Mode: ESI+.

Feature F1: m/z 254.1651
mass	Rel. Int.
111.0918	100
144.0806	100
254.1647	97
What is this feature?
Composition C16H20N3+; not identified further. Confidence 0.99. Elutes at 3.7 min.
Peak formulas, by exact mass: 111.0918: C6H11N2+ | 144.0806: C10H10N+ | 254.1647: C16H20N3+ (precursor)

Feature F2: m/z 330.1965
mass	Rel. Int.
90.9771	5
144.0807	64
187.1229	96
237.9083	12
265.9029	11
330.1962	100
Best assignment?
Composition C22H24N3+; not identified further. Confidence 0.95. Elutes at 4.6 min.
Peak formulas, by exact mass: 144.0807: C10H10N+ | 187.1229: C12H15N2+ | 330.1962: C22H24N3+ (precursor)

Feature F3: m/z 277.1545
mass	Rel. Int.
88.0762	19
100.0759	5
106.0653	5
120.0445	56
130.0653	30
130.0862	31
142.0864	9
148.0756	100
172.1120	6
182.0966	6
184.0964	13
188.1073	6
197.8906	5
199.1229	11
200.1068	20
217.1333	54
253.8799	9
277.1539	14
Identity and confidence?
Ion C15H21N2O3+, likely [M+H]+ of C15H20N2O3; structure open. Class: Organooxygen compounds. Confidence 0.83. Elutes at 4.1 min.
Peak formulas, by exact mass: 88.0762: C4H10NO+ | 100.0759: C5H10NO+ | 106.0653: C7H8N+ | 120.0445: C7H6NO+ | 130.0653: C9H8N+ | 130.0862: C6H12NO2+ | 142.0864: C7H12NO2+ | 148.0756: C9H10NO+ | 172.1120: C12H14N+ | 182.0966: C13H12N+ loss of C2H9NO3 | 184.0964: C9H14NO3+ loss of C6H7N | 188.1073: C12H14NO+ loss of C3H7NO2 | 199.1229: C13H15N2+ loss of C2H6O3 | 200.1068: C13H14NO+ loss of C2H7NO2 | 217.1333: C13H17N2O+ loss of C2H4O2 | 277.1539: C15H21N2O3+ (precursor)

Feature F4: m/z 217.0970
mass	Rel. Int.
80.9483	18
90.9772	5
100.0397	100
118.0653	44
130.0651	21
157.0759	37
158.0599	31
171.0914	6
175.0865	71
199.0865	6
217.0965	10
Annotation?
Composition C12H13N2O2+; not identified further. Confidence 1.00. Elutes at 3.8 min.
Peak formulas, by exact mass: 100.0397: C4H6NO2+ | 118.0653: C8H8N+ loss of C4H5NO2 | 130.0651: C9H8N+ loss of C3H5NO2 | 157.0759: C10H9N2+ loss of C2H4O2 | 158.0599: C10H8NO+ loss of C2H5NO | 171.0914: C11H11N2+ loss of CH2O2 | 175.0865: C10H11N2O+ loss of C2H2O | 199.0865: C12H11N2O+ loss of H2O | 217.0965: C12H13N2O2+ (precursor)

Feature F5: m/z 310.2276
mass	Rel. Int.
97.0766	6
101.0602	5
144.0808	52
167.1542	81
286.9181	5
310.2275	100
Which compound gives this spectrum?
Composition C20H28N3+; not identified further. Class: Indoles and derivatives. Confidence 0.98. Elutes at 4.6 min.
Peak formulas, by exact mass: 97.0766: C5H9N2+ | 144.0808: C10H10N+ | 167.1542: C10H19N2+ | 310.2275: C20H28N3+ (precursor)

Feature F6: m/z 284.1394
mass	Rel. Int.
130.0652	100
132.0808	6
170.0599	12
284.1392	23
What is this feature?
C16H17N3O2, seen as [M+H]+. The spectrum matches cyclo(L-Trp-L-Pro), O=C1NC(Cc2c[nH]c3ccccc23)C(=O)N2CCCC12 (MSI level 2). Elutes at 4.0 min.
Peak formulas, by exact mass: 130.0652: C9H8N+ indolylmethyl (quinolinium) | 132.0808: C9H10N+ from *Cc1c[nH]c2ccccc12 | 170.0599: C11H8NO+ | 284.1392: C16H18N3O2+ (precursor)

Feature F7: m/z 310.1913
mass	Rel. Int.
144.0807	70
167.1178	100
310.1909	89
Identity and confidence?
Ion C19H24N3O+, likely [M+H]+ of C19H23N3O; structure open. Confidence 0.89. Elutes at 3.8 min.
Peak formulas, by exact mass: 144.0807: C10H10N+ | 167.1178: C9H15N2O+ | 310.1909: C19H24N3O+ (precursor)

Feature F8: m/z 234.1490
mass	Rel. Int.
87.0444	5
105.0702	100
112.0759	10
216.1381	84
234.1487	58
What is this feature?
Composition C14H20NO2+; not identified further. Confidence 1.00. Elutes at 4.5 min.
Peak formulas, by exact mass: 87.0444: C4H7O2+ | 105.0702: C8H9+ | 112.0759: C6H10NO+ | 216.1381: C14H18NO+ loss of H2O | 234.1487: C14H20NO2+ (precursor)

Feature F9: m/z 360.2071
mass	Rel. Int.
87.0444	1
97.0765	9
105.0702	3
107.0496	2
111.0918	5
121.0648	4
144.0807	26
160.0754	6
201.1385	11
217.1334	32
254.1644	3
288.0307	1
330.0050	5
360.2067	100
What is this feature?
Composition C23H26N3O+; not identified further. Confidence 0.98. Elutes at 4.2 min.
Peak formulas, by exact mass: 97.0765: C5H9N2+ | 105.0702: C8H9+ | 107.0496: C7H7O+ | 111.0918: C6H11N2+ | 121.0648: C8H9O+ | 144.0807: C10H10N+ | 160.0754: C10H10NO+ | 201.1385: C13H17N2+ | 217.1334: C13H17N2O+ | 254.1644: C16H20N3+ | 360.2067: C23H26N3O+ (precursor)

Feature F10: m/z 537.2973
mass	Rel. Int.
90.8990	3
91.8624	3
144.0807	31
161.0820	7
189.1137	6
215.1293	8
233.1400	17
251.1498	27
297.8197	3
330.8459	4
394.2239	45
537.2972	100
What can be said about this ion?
No annotation. Elutes at 4.3 min.

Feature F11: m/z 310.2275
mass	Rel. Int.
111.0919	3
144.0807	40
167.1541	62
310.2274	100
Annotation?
Composition C20H28N3+; not identified further. Confidence 0.98. Elutes at 4.5 min.
Peak formulas, by exact mass: 111.0919: C6H11N2+ | 144.0807: C10H10N+ | 167.1541: C10H19N2+ | 310.2274: C20H28N3+ (precursor)

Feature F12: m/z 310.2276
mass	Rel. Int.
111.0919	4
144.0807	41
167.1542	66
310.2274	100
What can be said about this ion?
Composition C20H28N3+; not identified further. Confidence 0.98. Elutes at 4.4 min.
Peak formulas, by exact mass: 111.0919: C6H11N2+ | 144.0807: C10H10N+ | 167.1542: C10H19N2+ | 310.2274: C20H28N3+ (precursor)

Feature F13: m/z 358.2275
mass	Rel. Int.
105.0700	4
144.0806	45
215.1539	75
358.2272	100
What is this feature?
Ion C24H28N3+, likely [M+H]+ of C24H27N3; structure open. Confidence 0.90. Elutes at 4.9 min.
Peak formulas, by exact mass: 105.0700: C8H9+ | 144.0806: C10H10N+ | 215.1539: C14H19N2+ | 358.2272: C24H28N3+ (precursor)
Candidates, with the chance of each: Nc1cccc(C23CCCC(C2)N(Cc2ccnc4ccccc24)CC3)c1 as [M+H]+ (8%) | Cc1c(C)[n+](CCc2c[nH]c3ccccc23)c(C)n1CCc1ccccc1 as [M]+ (7%) | other (85%)

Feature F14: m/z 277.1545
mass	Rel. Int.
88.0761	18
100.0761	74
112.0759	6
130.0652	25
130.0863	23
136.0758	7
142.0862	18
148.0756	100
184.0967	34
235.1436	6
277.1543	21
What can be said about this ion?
Ion C15H21N2O3+, likely [M+H]+ of C15H20N2O3; structure open. Class: Organooxygen compounds. Confidence 0.85. Elutes at 4.6 min.
Peak formulas, by exact mass: 88.0761: C4H10NO+ | 100.0761: C5H10NO+ | 112.0759: C6H10NO+ | 130.0652: C9H8N+ | 130.0863: C6H12NO2+ | 136.0758: C8H10NO+ | 142.0862: C7H12NO2+ | 148.0756: C9H10NO+ | 184.0967: C9H14NO3+ loss of C6H7N | 235.1436: C13H19N2O2+ loss of C2H2O | 277.1543: C15H21N2O3+ (precursor)

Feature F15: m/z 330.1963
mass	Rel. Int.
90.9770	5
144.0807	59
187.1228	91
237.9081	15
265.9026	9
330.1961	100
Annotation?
Composition C22H24N3+; not identified further. Confidence 0.95. Elutes at 4.5 min.
Peak formulas, by exact mass: 144.0807: C10H10N+ | 187.1228: C12H15N2+ | 330.1961: C22H24N3+ (precursor)

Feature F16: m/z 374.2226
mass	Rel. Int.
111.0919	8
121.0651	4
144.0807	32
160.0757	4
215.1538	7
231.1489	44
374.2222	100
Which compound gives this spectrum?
Composition C24H28N3O+; not identified further. Confidence 0.98. Elutes at 4.3 min.
Peak formulas, by exact mass: 111.0919: C6H11N2+ | 121.0651: C8H9O+ | 144.0807: C10H10N+ | 160.0757: C10H10NO+ | 215.1538: C14H19N2+ | 231.1489: C14H19N2O+ | 374.2222: C24H28N3O+ (precursor)

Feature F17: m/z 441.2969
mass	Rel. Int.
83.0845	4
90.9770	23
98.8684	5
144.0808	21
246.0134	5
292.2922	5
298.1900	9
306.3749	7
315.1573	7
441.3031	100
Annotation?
Unknown. Elutes at 4.9 min.

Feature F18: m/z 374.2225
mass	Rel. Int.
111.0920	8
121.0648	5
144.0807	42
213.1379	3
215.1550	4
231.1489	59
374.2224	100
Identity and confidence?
Composition C24H28N3O+; not identified further. Confidence 0.98. Elutes at 4.5 min.
Peak formulas, by exact mass: 111.0920: C6H11N2+ | 121.0648: C8H9O+ | 144.0807: C10H10N+ | 213.1379: C14H17N2+ | 215.1550: C14H19N2+ | 231.1489: C14H19N2O+ | 374.2224: C24H28N3O+ (precursor)

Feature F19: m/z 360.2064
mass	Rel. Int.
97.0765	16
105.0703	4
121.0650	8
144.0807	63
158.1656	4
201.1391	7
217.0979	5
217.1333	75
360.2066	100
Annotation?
Composition C23H26N3O+; not identified further. Confidence 0.98. Elutes at 4.3 min.
Peak formulas, by exact mass: 97.0765: C5H9N2+ | 105.0703: C8H9+ | 121.0650: C8H9O+ | 144.0807: C10H10N+ | 201.1391: C13H17N2+ | 217.1333: C13H17N2O+ | 360.2066: C23H26N3O+ (precursor)

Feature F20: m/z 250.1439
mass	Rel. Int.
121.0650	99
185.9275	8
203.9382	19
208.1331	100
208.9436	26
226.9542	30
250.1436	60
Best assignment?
Composition C14H20NO3+; not identified further. Confidence 0.91. Elutes at 4.1 min.
Peak formulas, by exact mass: 121.0650: C8H9O+ | 208.1331: C12H18NO2+ loss of C2H2O | 250.1436: C14H20NO3+ (precursor)

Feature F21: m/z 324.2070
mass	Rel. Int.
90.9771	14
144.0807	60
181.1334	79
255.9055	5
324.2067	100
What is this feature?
Ion C20H26N3O+, likely [M+H]+ of C20H25N3O; structure open. Class: Indoles and derivatives. Confidence 0.90. Elutes at 3.8 min.
Peak formulas, by exact mass: 144.0807: C10H10N+ | 181.1334: C10H17N2O+ | 324.2067: C20H26N3O+ (precursor)

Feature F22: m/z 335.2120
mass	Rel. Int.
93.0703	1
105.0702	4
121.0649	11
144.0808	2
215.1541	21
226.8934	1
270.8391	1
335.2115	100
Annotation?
Ion C22H27N2O+, likely [M+H]+ of C22H26N2O; structure open. Confidence 0.76. Elutes at 4.3 min.
Peak formulas, by exact mass: 93.0703: C7H9+ | 105.0702: C8H9+ | 121.0649: C8H9O+ | 144.0808: C10H10N+ | 215.1541: C14H19N2+ | 335.2115: C22H27N2O+ (precursor)

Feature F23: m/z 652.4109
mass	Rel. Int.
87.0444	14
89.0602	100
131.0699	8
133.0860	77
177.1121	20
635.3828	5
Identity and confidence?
C28H58O15, [M+NH4]+: HO-PEG14-OH or an isomer (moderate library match). OCCOCCOCCOCCOCCOCCOCCOCCOCCOCCOCCOCCOCCOCCO. Elutes at 3.8 min.
Peak formulas, by exact mass: 87.0444: C4H7O2+ | 89.0602: C4H9O2+ | 131.0699: C6H11O3+ | 133.0860: C6H13O3+ | 177.1121: C8H17O4+

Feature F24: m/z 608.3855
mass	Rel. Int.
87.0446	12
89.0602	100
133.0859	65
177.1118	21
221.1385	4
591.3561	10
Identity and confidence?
Tentative: HO-PEG13-OH (C26H54O14, [M+NH4]+), OCCOCCOCCOCCOCCOCCOCCOCCOCCOCCOCCOCCOCCO, or a close isomer. Elutes at 3.6 min.
Peak formulas, by exact mass: 87.0446: C4H7O2+ | 89.0602: C4H9O2+ | 133.0859: C6H13O3+ | 177.1118: C8H17O4+ | 221.1385: C10H21O5+

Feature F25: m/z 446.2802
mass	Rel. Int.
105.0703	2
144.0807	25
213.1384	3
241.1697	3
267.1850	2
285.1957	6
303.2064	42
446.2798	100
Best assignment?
Composition C28H36N3O2+; not identified further. Confidence 0.99. Elutes at 4.7 min.
Peak formulas, by exact mass: 105.0703: C8H9+ | 144.0807: C10H10N+ | 213.1384: C14H17N2+ | 241.1697: C16H21N2+ | 267.1850: C18H23N2+ | 285.1957: C18H25N2O+ | 303.2064: C18H27N2O2+ | 446.2798: C28H36N3O2+ (precursor)

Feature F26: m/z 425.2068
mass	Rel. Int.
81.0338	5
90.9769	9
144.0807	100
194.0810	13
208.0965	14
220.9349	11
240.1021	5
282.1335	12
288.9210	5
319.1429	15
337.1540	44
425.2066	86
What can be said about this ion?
Ion C24H29N2O5+, likely [M+H]+ of C24H28N2O5; structure open. Confidence 0.90. Elutes at 3.7 min.
Peak formulas, by exact mass: 81.0338: C5H5O+ | 144.0807: C10H10N+ | 194.0810: C10H12NO3+ | 208.0965: C11H14NO3+ | 240.1021: C15H14NO2+ | 282.1335: C14H20NO5+ | 319.1429: C20H19N2O2+ | 337.1540: C20H21N2O3+ loss of C4H8O2 | 425.2066: C24H29N2O5+ (precursor)

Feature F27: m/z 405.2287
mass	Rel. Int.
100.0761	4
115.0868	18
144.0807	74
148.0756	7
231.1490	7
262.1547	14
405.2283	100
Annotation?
Ion C24H29N4O2+, likely [M+H]+ of C24H28N4O2; structure open. Confidence 0.92. Elutes at 4.4 min.
Peak formulas, by exact mass: 100.0761: C5H10NO+ | 115.0868: C5H11N2O+ | 144.0807: C10H10N+ | 148.0756: C9H10NO+ | 231.1490: C14H19N2O+ | 262.1547: C14H20N3O2+ | 405.2283: C24H29N4O2+ (precursor)

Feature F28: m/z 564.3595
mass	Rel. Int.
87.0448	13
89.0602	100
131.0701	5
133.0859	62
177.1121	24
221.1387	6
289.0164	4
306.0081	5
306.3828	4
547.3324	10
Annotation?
Level 3: C24H50O13 | [M+NH4]+ | dodecaethylene glycol or isomer | OCCOCCOCCOCCOCCOCCOCCOCCOCCOCCOCCOCCO. Elutes at 3.7 min.
Peak formulas, by exact mass: 87.0448: C4H7O2+ | 89.0602: C4H9O2+ | 131.0701: C6H11O3+ | 133.0859: C6H13O3+ | 177.1121: C8H17O4+ | 221.1387: C10H21O5+ | 547.3324: C24H51O13+ loss of NH3

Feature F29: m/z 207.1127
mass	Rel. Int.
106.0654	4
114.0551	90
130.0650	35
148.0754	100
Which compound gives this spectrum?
Composition C11H15N2O2+; not identified further. Confidence 1.00. Elutes at 3.6 min.
Peak formulas, by exact mass: 106.0654: C7H8N+ | 114.0551: C5H8NO2+ loss of C6H7N | 130.0650: C9H8N+ loss of C2H7NO2 | 148.0754: C9H10NO+ loss of C2H5NO

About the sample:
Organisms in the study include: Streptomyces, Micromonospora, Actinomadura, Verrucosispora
Acquired on: Q Exactive
Study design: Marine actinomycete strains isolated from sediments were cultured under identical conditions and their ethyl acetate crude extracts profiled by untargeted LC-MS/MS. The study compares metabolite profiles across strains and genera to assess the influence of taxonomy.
Material: bacterial culture crude extract
Extract: ethyl acetate
Medium: medium A1
Time: 7 days
Method: Q Exactive, C18, positive mode
Strain: PTE-083
Dataset: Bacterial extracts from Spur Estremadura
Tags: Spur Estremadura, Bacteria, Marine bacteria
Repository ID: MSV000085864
